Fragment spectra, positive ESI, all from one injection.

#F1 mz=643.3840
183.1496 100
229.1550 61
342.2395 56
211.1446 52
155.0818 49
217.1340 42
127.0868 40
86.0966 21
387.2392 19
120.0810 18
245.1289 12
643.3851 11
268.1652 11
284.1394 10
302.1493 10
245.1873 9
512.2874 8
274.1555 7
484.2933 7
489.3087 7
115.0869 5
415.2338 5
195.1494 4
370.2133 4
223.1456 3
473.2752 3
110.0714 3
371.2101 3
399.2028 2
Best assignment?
C33H51N6O7+; most likely C33H50N6O7 as [M+H]+. No structure assigned. Likely class: Polypeptides. RT = 3.2 min.
Assigned peaks: m/z 86.0966 C5H12N+ | m/z 115.0869 C5H11N2O+ | m/z 120.0810 C8H10N+ | m/z 127.0868 C6H11N2O+ | m/z 155.0818 C7H11N2O2+ | m/z 183.1496 C10H19N2O+ | m/z 195.1494 C11H19N2O+ | m/z 211.1446 C11H19N2O2+ | m/z 217.1340 C13H17N2O+ | m/z 229.1550 C11H21N2O3+ | m/z 245.1289 C14H17N2O2+ | m/z 245.1873 C12H25N2O3+ | m/z 268.1652 C13H22N3O3+ | m/z 274.1555 C15H20N3O2+ | m/z 284.1394 C16H18N3O2+ | m/z 302.1493 C16H20N3O3+ | m/z 342.2395 C17H32N3O4+ | m/z 370.2133 C21H28N3O3+ | m/z 415.2338 C22H31N4O4+ | m/z 484.2933 C26H38N5O4+ | m/z 489.3087 C26H41N4O5+ | m/z 512.2874 C27H38N5O5+ | m/z 643.3851 C33H51N6O7+ precursor
Structure candidates for C33H50N6O7 [M+H]+, most likely first: CCC(C)C(NC(=O)C1CCCN1C(=O)C(Cc1ccccc1)NC(=O)C1CCCN1C(=O)CN)C(=O)NC(CC(C)C)C(=O)O: 0.14 | CCC(C)C(NC(=O)C(NC(=O)C1CCCN1C(=O)C(Cc1ccccc1)NC(=O)C1CCCN1C(=O)CN)C(C)CC)C(=O)O: 0.09 | CC(C)CC(NC(=O)C(CC(C)C)NC(=O)C1CCCN1C(=O)C(Cc1ccccc1)NC(=O)C1CCCN1C(=O)CN)C(=O)O (in silico): 0.04 | other: 0.73

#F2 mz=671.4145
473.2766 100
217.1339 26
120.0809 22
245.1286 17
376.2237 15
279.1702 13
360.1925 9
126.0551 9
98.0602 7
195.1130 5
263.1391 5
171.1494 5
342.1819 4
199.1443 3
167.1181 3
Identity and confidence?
C35H55N6O7+; most likely C35H54N6O7 as [M+H]+. No structure assigned. Likely class: Polypeptides. RT = 3.2 min.
Assigned peaks: m/z 98.0602 C5H8NO+ | m/z 120.0809 C8H10N+ | m/z 126.0551 C6H8NO2+ | m/z 171.1494 C9H19N2O+ | m/z 195.1130 C10H15N2O2+ | m/z 217.1339 C13H17N2O+ | m/z 245.1286 C14H17N2O2+ | m/z 263.1391 C14H19N2O3+ | m/z 279.1702 C15H23N2O3+ | m/z 342.1819 C19H24N3O3+ | m/z 360.1925 C19H26N3O4+ | m/z 376.2237 C20H30N3O4+ | m/z 473.2766 C25H37N4O5+
Structure candidates for C35H54N6O7 [M+H]+, most likely first: CC(C)CC(NC(=O)C(Cc1ccccc1)NC(=O)C1CCCN1C(=O)C1CCCN1C(=O)C(NC(=O)C(N)C(C)C)C(C)C)C(=O)O: 0.47 | CCC(C)C(NC(=O)C(Cc1ccccc1)NC(=O)C1CCCN1C(=O)C1CCCN1C(=O)C(NC(=O)C(N)C(C)C)C(C)C)C(=O)O (in silico): 0.03 | other: 0.50

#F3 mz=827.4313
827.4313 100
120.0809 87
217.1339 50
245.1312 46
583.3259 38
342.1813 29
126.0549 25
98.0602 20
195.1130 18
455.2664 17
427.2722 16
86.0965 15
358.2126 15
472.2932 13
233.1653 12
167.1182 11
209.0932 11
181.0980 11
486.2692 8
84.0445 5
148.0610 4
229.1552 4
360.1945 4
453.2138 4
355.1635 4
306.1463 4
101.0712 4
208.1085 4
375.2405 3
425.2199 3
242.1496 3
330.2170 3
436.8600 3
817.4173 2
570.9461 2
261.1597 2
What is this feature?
C40H59N8O11+; most likely C40H58N8O11 as [M+H]+. No structure assigned. RT = 3.2 min.
Assigned peaks: m/z 84.0445 C4H6NO+ | m/z 86.0965 C5H12N+ | m/z 98.0602 C5H8NO+ | m/z 101.0712 C4H9N2O+ | m/z 120.0809 C8H10N+ | m/z 126.0549 C6H8NO2+ | m/z 167.1182 C9H15N2O+ | m/z 181.0980 C9H13N2O2+ | m/z 195.1130 C10H15N2O2+ | m/z 208.1085 C10H14N3O2+ | m/z 209.0932 C10H13N2O3+ | m/z 217.1339 C13H17N2O+ | m/z 229.1552 C11H21N2O3+ | m/z 233.1653 C14H21N2O+ | m/z 342.1813 C19H24N3O3+ | m/z 358.2126 C20H28N3O3+ | m/z 427.2722 C24H35N4O3+ | m/z 827.4313 C40H59N8O11+ precursor

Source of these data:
Organism: Bacillus subtilis
Mass spectrometer: Q Exactive
Run details: genotype: wild type
Title: IIN - Bacillus subtilis delta-SRF
Tags: Metabolomics, Surfactine, Bacillus subtilis, Ion Identity Networking
Accession: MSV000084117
